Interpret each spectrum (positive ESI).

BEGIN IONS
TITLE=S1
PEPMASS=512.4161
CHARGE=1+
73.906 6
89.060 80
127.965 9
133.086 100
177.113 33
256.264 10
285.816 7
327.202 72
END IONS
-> C26H58NO8+; most likely C26H54O8 as [M+NH4]+. No structure assigned.
Possible structures for C26H54O8 [M+NH4]+ (probability): Dodecylheptaglycol, CCCCCCCCCCCCOCCOCCOCCOCCOCCOCCOCCO: 0.30; CCCCCCCCCCC(C)OCCOCCOCCOCCOCCOCCOCCO (in silico): 0.05; none of these: 0.65
Assigned peaks: m/z 89.060 C4H9O2+; m/z 133.086 C6H13O3+; m/z 177.113 C8H17O4+; m/z 256.264 C16H34NO+; m/z 327.202 C14H31O8+

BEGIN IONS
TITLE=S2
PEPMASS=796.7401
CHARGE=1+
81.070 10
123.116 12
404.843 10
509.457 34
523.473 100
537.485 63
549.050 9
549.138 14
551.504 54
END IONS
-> Level 3: TG 46:0 | C49H94O6 | [M+NH4]+.
Assigned peaks: m/z 81.070 C6H9+; m/z 123.116 C9H15+; m/z 509.457 C32H61O4+; m/z 523.473 C33H63O4+; m/z 551.504 C35H67O4+

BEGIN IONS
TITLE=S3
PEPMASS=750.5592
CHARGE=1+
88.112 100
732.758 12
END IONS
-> Not annotated.

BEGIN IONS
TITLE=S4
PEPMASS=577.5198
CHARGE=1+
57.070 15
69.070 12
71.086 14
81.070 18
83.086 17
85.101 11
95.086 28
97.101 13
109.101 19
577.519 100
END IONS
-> The ion is C37H69O4+. Class: Glycerolipids.
Assigned peaks: m/z 57.070 C4H9+; m/z 69.070 C5H9+; m/z 71.086 C5H11+; m/z 81.070 C6H9+; m/z 83.086 C6H11+; m/z 85.101 C6H13+; m/z 95.086 C7H11+; m/z 97.101 C7H13+; m/z 109.101 C8H13+; m/z 577.519 C37H69O4+ precursor

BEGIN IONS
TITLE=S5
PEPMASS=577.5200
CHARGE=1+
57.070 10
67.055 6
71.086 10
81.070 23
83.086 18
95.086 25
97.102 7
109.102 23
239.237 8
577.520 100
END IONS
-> The ion is C37H69O4+.
Assigned peaks: m/z 57.070 C4H9+; m/z 67.055 C5H7+; m/z 71.086 C5H11+; m/z 81.070 C6H9+; m/z 83.086 C6H11+; m/z 95.086 C7H11+; m/z 97.102 C7H13+; m/z 109.102 C8H13+; m/z 239.237 C16H31O+; m/z 577.520 C37H69O4+ precursor

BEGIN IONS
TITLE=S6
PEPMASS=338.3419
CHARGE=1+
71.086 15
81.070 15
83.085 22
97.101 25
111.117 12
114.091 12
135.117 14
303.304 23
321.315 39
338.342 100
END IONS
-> C22H44NO+; most likely C22H43NO as [M+H]+. No structure assigned.
Assigned peaks: m/z 71.086 C5H11+; m/z 81.070 C6H9+; m/z 83.085 C6H11+; m/z 97.101 C7H13+; m/z 111.117 C8H15+; m/z 114.091 C6H12NO+; m/z 135.117 C10H15+; m/z 303.304 C22H39+ loss of H2O + NH3; m/z 321.315 C22H41O+ loss of NH3; m/z 338.342 C22H44NO+ precursor

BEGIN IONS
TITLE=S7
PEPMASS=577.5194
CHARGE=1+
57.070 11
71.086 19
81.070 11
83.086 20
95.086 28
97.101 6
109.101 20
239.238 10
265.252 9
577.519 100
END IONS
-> The ion is C37H69O4+.
Assigned peaks: m/z 57.070 C4H9+; m/z 71.086 C5H11+; m/z 81.070 C6H9+; m/z 83.086 C6H11+; m/z 95.086 C7H11+; m/z 97.101 C7H13+; m/z 109.101 C8H13+; m/z 239.238 C16H31O+; m/z 265.252 C18H33O+; m/z 577.519 C37H69O4+ precursor

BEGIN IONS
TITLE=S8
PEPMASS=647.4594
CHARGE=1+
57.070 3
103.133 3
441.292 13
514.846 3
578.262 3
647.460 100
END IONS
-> The ion is C42H64O3P+.
Possible structures for C42H63O3P [M+H]+ (probability): Irgafos 168, CC(C)(C)c1ccc(OP(Oc2ccc(C(C)(C)C)cc2C(C)(C)C)Oc2ccc(C(C)(C)C)cc2C(C)(C)C)c(C(C)(C)C)c1: 0.30; tris(2,4-dibutylphenyl) phosphite, CCCCc1ccc(OP(Oc2ccc(CCCC)cc2CCCC)Oc2ccc(CCCC)cc2CCCC)c(CCCC)c1: 0.11; tris(2,5-dibutylphenyl) phosphite, CCCCc1ccc(CCCC)c(OP(Oc2cc(CCCC)ccc2CCCC)Oc2cc(CCCC)ccc2CCCC)c1: 0.09; none of these: 0.50
Assigned peaks: m/z 57.070 C4H9+; m/z 647.460 C42H64O3P+ precursor

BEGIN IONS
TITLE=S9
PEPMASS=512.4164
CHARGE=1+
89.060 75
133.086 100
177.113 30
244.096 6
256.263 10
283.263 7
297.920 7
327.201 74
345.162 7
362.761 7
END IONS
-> C26H58NO8+; most likely C26H54O8 as [M+NH4]+. No structure assigned.
Possible structures for C26H54O8 [M+NH4]+ (probability): Dodecylheptaglycol, CCCCCCCCCCCCOCCOCCOCCOCCOCCOCCOCCO: 0.30; CCCCCCCCCCC(C)OCCOCCOCCOCCOCCOCCOCCO (in silico): 0.05; none of these: 0.65
Assigned peaks: m/z 89.060 C4H9O2+; m/z 133.086 C6H13O3+; m/z 177.113 C8H17O4+; m/z 256.263 C16H34NO+; m/z 327.201 C14H31O8+

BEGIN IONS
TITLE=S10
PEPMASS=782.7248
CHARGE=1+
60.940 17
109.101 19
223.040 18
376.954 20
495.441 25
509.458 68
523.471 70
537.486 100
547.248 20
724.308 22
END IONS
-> Level 3: TG 45:0 | C48H92O6 | [M+NH4]+.
Assigned peaks: m/z 109.101 C8H13+; m/z 495.441 C31H59O4+; m/z 509.458 C32H61O4+; m/z 523.471 C33H63O4+

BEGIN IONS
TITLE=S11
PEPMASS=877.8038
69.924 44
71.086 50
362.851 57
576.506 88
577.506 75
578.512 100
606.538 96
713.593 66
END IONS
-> No annotation.

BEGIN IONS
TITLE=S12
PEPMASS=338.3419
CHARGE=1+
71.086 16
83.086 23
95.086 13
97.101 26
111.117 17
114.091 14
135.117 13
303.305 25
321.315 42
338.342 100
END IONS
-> C22H44NO+; most likely C22H43NO as [M+H]+. No structure assigned.
Assigned peaks: m/z 71.086 C5H11+; m/z 83.086 C6H11+; m/z 95.086 C7H11+; m/z 97.101 C7H13+; m/z 111.117 C8H15+; m/z 114.091 C6H12NO+; m/z 135.117 C10H15+; m/z 303.305 C22H39+ loss of H2O + NH3; m/z 321.315 C22H41O+ loss of NH3; m/z 338.342 C22H44NO+ precursor

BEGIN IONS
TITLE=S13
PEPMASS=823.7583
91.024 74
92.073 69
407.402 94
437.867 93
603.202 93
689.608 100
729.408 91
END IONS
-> Unknown.

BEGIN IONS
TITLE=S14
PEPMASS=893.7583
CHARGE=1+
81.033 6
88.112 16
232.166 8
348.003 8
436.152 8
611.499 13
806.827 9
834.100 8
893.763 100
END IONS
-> Unknown.

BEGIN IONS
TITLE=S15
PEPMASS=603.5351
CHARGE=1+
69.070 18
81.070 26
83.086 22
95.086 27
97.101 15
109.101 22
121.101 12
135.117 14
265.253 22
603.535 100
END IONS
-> The ion is C39H71O4+. Class: Glycerolipids.
Assigned peaks: m/z 69.070 C5H9+; m/z 81.070 C6H9+; m/z 83.086 C6H11+; m/z 95.086 C7H11+; m/z 97.101 C7H13+; m/z 109.101 C8H13+; m/z 121.101 C9H13+; m/z 135.117 C10H15+; m/z 265.253 C18H33O+; m/z 603.535 C39H71O4+ precursor

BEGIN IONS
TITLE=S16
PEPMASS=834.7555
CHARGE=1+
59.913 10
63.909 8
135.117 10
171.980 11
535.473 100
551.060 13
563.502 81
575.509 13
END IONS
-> C52H100NO6+; most likely C52H96O6 as [M+NH4]+. No structure assigned. Class: Glycerolipids.
Assigned peaks: m/z 135.117 C10H15+; m/z 535.473 C34H63O4+; m/z 563.502 C36H67O4+

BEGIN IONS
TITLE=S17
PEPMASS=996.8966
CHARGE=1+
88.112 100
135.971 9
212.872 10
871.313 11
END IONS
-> The ion is C64H118NO6+.

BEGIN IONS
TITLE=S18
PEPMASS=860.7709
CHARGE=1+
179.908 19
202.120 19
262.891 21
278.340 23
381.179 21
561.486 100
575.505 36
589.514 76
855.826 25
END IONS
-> triacylglycerol; TG 51:3; C54H98O6; [M+NH4]+.
Assigned peaks: m/z 561.486 C36H65O4+; m/z 575.505 C37H67O4+

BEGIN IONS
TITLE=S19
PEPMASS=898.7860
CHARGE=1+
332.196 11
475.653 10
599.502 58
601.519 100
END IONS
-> C57H104NO6+; most likely C57H100O6 as [M+NH4]+. No structure assigned.
Assigned peaks: m/z 599.502 C39H67O4+; m/z 601.519 C39H69O4+

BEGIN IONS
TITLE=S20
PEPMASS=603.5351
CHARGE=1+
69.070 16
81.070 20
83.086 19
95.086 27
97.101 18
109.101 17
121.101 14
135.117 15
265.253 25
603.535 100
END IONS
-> The ion is C39H71O4+.
Assigned peaks: m/z 69.070 C5H9+; m/z 81.070 C6H9+; m/z 83.086 C6H11+; m/z 95.086 C7H11+; m/z 97.101 C7H13+; m/z 109.101 C8H13+; m/z 121.101 C9H13+; m/z 135.117 C10H15+; m/z 265.253 C18H33O+; m/z 603.535 C39H71O4+ precursor

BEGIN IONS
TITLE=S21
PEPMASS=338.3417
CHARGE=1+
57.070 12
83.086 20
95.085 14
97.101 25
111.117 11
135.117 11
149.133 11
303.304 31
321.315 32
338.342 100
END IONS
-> Tentative: FA 22:1 amide (C22H43NO, [M+H]+).
Assigned peaks: m/z 57.070 C4H9+; m/z 83.086 C6H11+; m/z 95.085 C7H11+; m/z 97.101 C7H13+; m/z 111.117 C8H15+; m/z 135.117 C10H15+; m/z 149.133 C11H17+; m/z 303.304 C22H39+ loss of H2O + NH3; m/z 321.315 C22H41O+ loss of NH3; m/z 338.342 C22H44NO+ precursor

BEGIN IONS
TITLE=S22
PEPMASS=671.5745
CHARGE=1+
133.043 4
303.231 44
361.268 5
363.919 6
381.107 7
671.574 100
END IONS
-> No annotation.

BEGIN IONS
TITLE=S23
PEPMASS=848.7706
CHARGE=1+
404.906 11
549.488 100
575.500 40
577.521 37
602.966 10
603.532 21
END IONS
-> [M+NH4]+ of TG 50:2, C53H98O6 (rule-based lipid annotation). Only the total of carbons and double bonds is known.
Assigned peaks: m/z 549.488 C35H65O4+; m/z 577.521 C37H69O4+

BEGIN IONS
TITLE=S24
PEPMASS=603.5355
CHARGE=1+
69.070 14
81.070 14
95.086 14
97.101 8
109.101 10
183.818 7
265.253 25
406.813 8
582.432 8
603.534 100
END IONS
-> The ion is C39H71O4+. Class: Glycerolipids.
Assigned peaks: m/z 69.070 C5H9+; m/z 81.070 C6H9+; m/z 95.086 C7H11+; m/z 97.101 C7H13+; m/z 109.101 C8H13+; m/z 265.253 C18H33O+; m/z 603.534 C39H71O4+ precursor

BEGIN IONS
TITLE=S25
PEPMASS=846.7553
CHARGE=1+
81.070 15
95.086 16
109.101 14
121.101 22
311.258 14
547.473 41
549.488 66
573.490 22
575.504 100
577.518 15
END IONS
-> [M+NH4]+ of TG 50:3, C53H96O6 (rule-based lipid annotation).
Assigned peaks: m/z 81.070 C6H9+; m/z 95.086 C7H11+; m/z 109.101 C8H13+; m/z 121.101 C9H13+; m/z 311.258 C19H35O3+; m/z 547.473 C35H63O4+; m/z 549.488 C35H65O4+; m/z 573.490 C37H65O4+; m/z 575.504 C37H67O4+; m/z 577.518 C37H69O4+

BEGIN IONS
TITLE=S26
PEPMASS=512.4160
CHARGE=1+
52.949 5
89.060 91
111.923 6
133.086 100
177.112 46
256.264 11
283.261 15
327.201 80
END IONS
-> C26H58NO8+; most likely C26H54O8 as [M+NH4]+. No structure assigned. Class: Organooxygen compounds.
Possible structures for C26H54O8 [M+NH4]+ (probability): Dodecylheptaglycol, CCCCCCCCCCCCOCCOCCOCCOCCOCCOCCOCCO: 0.30; CCCCCCCCCCC(C)OCCOCCOCCOCCOCCOCCOCCO (in silico): 0.05; none of these: 0.65
Assigned peaks: m/z 89.060 C4H9O2+; m/z 133.086 C6H13O3+; m/z 177.112 C8H17O4+; m/z 256.264 C16H34NO+; m/z 327.201 C14H31O8+

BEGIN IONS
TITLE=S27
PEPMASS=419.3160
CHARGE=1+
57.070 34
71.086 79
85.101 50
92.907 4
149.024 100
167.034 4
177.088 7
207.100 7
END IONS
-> The ion is best explained as C26H43O4+.
Assigned peaks: m/z 57.070 C4H9+; m/z 71.086 C5H11+; m/z 85.101 C6H13+; m/z 149.024 C8H5O3+; m/z 167.034 C8H7O4+

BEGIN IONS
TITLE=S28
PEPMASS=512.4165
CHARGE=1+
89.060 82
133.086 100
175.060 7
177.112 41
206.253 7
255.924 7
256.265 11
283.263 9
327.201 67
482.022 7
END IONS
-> C26H58NO8+; most likely C26H54O8 as [M+NH4]+. No structure assigned.
Possible structures for C26H54O8 [M+NH4]+ (probability): Dodecylheptaglycol, CCCCCCCCCCCCOCCOCCOCCOCCOCCOCCOCCO: 0.30; CCCCCCCCCCC(C)OCCOCCOCCOCCOCCOCCOCCO (in silico): 0.05; none of these: 0.65
Assigned peaks: m/z 89.060 C4H9O2+; m/z 133.086 C6H13O3+; m/z 175.060 C7H11O5+; m/z 177.112 C8H17O4+; m/z 256.265 C16H34NO+; m/z 327.201 C14H31O8+

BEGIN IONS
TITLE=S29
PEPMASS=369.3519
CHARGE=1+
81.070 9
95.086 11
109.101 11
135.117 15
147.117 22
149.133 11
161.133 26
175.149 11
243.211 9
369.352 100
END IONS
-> The ion is C27H45+. Class: Steroids and steroid derivatives.
Assigned peaks: m/z 81.070 C6H9+; m/z 95.086 C7H11+; m/z 109.101 C8H13+; m/z 135.117 C10H15+; m/z 147.117 C11H15+; m/z 149.133 C11H17+; m/z 161.133 C12H17+; m/z 175.149 C13H19+; m/z 243.211 C18H27+; m/z 369.352 C27H45+ precursor

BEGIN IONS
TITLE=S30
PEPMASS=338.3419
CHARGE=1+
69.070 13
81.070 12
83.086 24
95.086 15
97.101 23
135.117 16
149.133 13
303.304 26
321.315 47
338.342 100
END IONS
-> C22H44NO+; most likely C22H43NO as [M+H]+. No structure assigned.
Assigned peaks: m/z 69.070 C5H9+; m/z 81.070 C6H9+; m/z 83.086 C6H11+; m/z 95.086 C7H11+; m/z 97.101 C7H13+; m/z 135.117 C10H15+; m/z 149.133 C11H17+; m/z 303.304 C22H39+ loss of H2O + NH3; m/z 321.315 C22H41O+ loss of NH3; m/z 338.342 C22H44NO+ precursor

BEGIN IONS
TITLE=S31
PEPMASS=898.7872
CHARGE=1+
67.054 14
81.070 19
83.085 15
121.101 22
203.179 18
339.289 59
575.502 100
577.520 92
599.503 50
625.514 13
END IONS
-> C57H104NO6+; most likely C57H100O6 as [M+NH4]+. No structure assigned.
Assigned peaks: m/z 67.054 C5H7+; m/z 81.070 C6H9+; m/z 83.085 C6H11+; m/z 121.101 C9H13+; m/z 339.289 C21H39O3+; m/z 575.502 C37H67O4+; m/z 577.520 C37H69O4+; m/z 599.503 C39H67O4+

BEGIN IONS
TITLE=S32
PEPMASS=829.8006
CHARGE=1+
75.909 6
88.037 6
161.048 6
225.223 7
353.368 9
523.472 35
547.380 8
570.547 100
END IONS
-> Unassigned.

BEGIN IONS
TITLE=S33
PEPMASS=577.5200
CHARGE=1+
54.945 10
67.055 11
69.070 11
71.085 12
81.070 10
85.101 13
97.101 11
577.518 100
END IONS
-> Tentative composition C37H69O4+.
Assigned peaks: m/z 67.055 C5H7+; m/z 69.070 C5H9+; m/z 71.085 C5H11+; m/z 81.070 C6H9+; m/z 85.101 C6H13+; m/z 97.101 C7H13+; m/z 577.518 C37H69O4+ precursor

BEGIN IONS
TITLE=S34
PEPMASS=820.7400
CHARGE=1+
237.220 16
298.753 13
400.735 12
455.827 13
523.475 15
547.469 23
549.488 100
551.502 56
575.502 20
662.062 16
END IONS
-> Level 3: TG 48:2 | C51H94O6 | [M+NH4]+. Only the total of carbons and double bonds is known.
Assigned peaks: m/z 523.475 C33H63O4+; m/z 549.488 C35H65O4+; m/z 551.502 C35H67O4+; m/z 575.502 C37H67O4+

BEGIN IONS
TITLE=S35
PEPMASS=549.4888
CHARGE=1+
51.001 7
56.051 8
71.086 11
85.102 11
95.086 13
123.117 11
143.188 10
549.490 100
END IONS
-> The ion is C35H65O4+.
Assigned peaks: m/z 71.086 C5H11+; m/z 85.102 C6H13+; m/z 95.086 C7H11+; m/z 123.117 C9H15+; m/z 549.490 C35H65O4+ precursor

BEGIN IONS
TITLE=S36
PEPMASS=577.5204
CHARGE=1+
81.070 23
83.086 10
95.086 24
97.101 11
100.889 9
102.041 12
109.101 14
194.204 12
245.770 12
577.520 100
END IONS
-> The ion is C37H69O4+. Class: Glycerolipids.
Assigned peaks: m/z 81.070 C6H9+; m/z 83.086 C6H11+; m/z 95.086 C7H11+; m/z 97.101 C7H13+; m/z 109.101 C8H13+; m/z 577.520 C37H69O4+ precursor

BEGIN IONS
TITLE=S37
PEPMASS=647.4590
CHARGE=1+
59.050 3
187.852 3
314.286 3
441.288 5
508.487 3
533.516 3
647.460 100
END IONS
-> Unknown.

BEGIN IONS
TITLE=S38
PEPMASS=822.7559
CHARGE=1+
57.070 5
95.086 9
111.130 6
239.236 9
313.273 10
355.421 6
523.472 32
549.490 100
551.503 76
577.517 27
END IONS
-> [M+NH4]+ of TG 48:1, C51H96O6 (rule-based lipid annotation). Sum composition; the individual chains are not resolved.
Assigned peaks: m/z 57.070 C4H9+; m/z 95.086 C7H11+; m/z 239.236 C16H31O+; m/z 313.273 C19H37O3+; m/z 523.472 C33H63O4+; m/z 549.490 C35H65O4+; m/z 551.503 C35H67O4+; m/z 577.517 C37H69O4+

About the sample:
Organism: Homo sapiens
Mass spectrometer: Thermo Q Exactive Orbitrap
Study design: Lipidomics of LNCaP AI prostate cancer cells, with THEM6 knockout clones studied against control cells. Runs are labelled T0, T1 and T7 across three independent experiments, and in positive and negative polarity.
Sample metadata: strain: LNCaP AI; material: LNCaP AI cells; method: positive polarity, reversed-phase C18; extract: butanol-methanol (1:1); chromatography: Reversed phase; Acquity CSH C18 (100 x 2.1mm, 1.7um)
Study: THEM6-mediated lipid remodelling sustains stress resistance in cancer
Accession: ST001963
